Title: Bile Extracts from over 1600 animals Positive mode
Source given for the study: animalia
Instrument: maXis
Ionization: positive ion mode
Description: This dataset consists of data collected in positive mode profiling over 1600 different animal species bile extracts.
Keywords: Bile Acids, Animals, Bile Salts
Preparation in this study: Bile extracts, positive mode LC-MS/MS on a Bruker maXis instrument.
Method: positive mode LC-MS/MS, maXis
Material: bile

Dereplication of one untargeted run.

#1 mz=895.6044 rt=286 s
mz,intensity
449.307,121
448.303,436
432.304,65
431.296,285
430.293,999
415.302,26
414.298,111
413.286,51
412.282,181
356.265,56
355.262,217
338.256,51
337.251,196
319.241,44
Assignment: Ion formula C52H83N2O10+; adduct and structure open. Likely class: Steroids and steroid derivatives. Estimated probability 0.93.
Annotated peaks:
448.303 C26H42NO5+
430.293 C26H40NO4+
414.298 C26H40NO3+
412.282 C26H38NO3+
355.262 C24H35O2+
337.251 C24H33O+
319.241 C24H31+

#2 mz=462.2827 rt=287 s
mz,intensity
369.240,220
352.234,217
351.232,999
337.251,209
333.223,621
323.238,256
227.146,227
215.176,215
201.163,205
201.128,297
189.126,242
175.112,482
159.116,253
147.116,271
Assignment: Likely formula C26H39NO6 ([M+H]+, ion C26H40NO6+). Likely class: Steroids and steroid derivatives. Estimated probability 0.91.
Annotated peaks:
369.240 C24H33O3+ loss of C2H7NO3
351.232 C24H31O2+
337.251 C24H33O+
333.223 C24H29O+
323.238 C23H31O+
201.163 C15H21+
201.128 C14H17O+
189.126 C13H17O+
175.112 C12H15O+
159.116 C12H15+
147.116 C11H15+

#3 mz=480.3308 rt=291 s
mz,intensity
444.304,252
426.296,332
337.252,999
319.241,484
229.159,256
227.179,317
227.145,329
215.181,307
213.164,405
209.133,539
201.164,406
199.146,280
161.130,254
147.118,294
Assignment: Ion formula C27H46NO6+; adduct and structure open. Likely class: Steroids and steroid derivatives. Estimated probability 1.00.
Annotated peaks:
337.252 C24H33O+
319.241 C24H31+
229.159 C16H21O+
227.179 C17H23+
215.181 C16H23+
213.164 C16H21+
209.133 C16H17+
201.164 C15H21+

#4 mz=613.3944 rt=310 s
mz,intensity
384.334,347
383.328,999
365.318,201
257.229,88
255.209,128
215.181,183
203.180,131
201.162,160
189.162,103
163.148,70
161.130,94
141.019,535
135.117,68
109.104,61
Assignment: Likely formula C33H56O10 ([M+H]+, ion C33H57O10+). Likely class: Steroids and steroid derivatives. Estimated probability 0.95.
Annotated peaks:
383.328 C27H43O+
255.209 C19H27+
215.181 C16H23+
203.180 C15H23+
201.162 C15H21+
189.162 C14H21+
163.148 C12H19+
141.019 C6H5O4+
135.117 C10H15+

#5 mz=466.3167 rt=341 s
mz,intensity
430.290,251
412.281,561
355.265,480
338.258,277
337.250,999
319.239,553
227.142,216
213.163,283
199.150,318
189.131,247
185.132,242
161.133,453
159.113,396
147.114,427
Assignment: Ion formula C26H44NO6+; adduct and structure open. Likely class: Steroids and steroid derivatives. Estimated probability 1.00.
Annotated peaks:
355.265 C24H35O2+
337.250 C24H33O+
319.239 C24H31+
227.142 C16H19O+
213.163 C16H21+
185.132 C14H17+
161.133 C12H17+

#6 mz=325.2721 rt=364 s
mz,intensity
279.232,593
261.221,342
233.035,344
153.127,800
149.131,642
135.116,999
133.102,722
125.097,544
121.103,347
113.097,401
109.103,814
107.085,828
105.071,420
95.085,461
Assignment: Ion formula C20H37O3+; adduct and structure open. Estimated probability 0.99.
Annotated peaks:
279.232 C18H31O2+ loss of C2H6O
261.221 C18H29O+ loss of C2H8O2
153.127 C10H17O+
149.131 C11H17+
135.116 C10H15+
133.102 C10H13+
125.097 C8H13O+
113.097 C7H13O+
107.085 C8H11+
95.085 C7H11+

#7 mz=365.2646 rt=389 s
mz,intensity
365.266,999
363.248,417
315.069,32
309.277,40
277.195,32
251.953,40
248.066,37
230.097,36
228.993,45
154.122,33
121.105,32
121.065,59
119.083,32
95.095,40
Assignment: Not annotated.

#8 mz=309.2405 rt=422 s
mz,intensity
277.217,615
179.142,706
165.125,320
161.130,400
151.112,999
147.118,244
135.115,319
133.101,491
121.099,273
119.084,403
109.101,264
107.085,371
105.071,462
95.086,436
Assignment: Ion formula C19H33O3+; adduct and structure open. Likely class: Fatty Acyls. Estimated probability 1.00.
Annotated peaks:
277.217 C18H29O2+ loss of CH4O
179.142 C12H19O+
151.112 C10H15O+
133.101 C10H13+
119.084 C9H11+
109.101 C8H13+
107.085 C8H11+
105.071 C8H9+
95.086 C7H11+

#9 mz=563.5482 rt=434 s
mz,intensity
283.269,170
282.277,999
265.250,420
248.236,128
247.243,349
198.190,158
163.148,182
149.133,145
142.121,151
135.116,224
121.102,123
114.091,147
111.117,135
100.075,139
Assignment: Ion formula C36H71N2O2+; adduct and structure open. Likely class: Fatty Acyls. Estimated probability 1.00.
Annotated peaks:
282.277 C18H36NO+
248.236 C17H30N+
247.243 C18H31+
163.148 C12H19+
149.133 C11H17+
135.116 C10H15+
121.102 C9H13+
114.091 C6H12NO+
111.117 C8H15+
100.075 C5H10NO+

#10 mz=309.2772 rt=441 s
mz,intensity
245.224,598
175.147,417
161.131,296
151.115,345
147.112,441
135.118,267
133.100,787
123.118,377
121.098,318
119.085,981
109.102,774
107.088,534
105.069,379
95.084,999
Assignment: Ion formula C20H37O2+; adduct and structure open. Estimated probability 0.99.
Annotated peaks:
245.224 C18H29+ loss of C2H8O2
133.100 C10H13+
123.118 C9H15+
119.085 C9H11+
109.102 C8H13+
105.069 C8H9+
95.084 C7H11+

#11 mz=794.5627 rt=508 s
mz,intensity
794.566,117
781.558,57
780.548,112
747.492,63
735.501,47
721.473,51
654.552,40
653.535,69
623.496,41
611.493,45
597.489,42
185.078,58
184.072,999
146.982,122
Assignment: Likely formula C45H80NO8P ([M+H]+, ion C45H81NO8P+). Likely class: Glycerophospholipids. Estimated probability 0.93.
Annotated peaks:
794.566 precursor
780.548 C44H79NO8P+ loss of CH2
735.501 C42H72O8P+ loss of C3H9N
654.552 C39H77NO4P+
623.496 C34H72O7P+
184.072 C5H15NO4P+
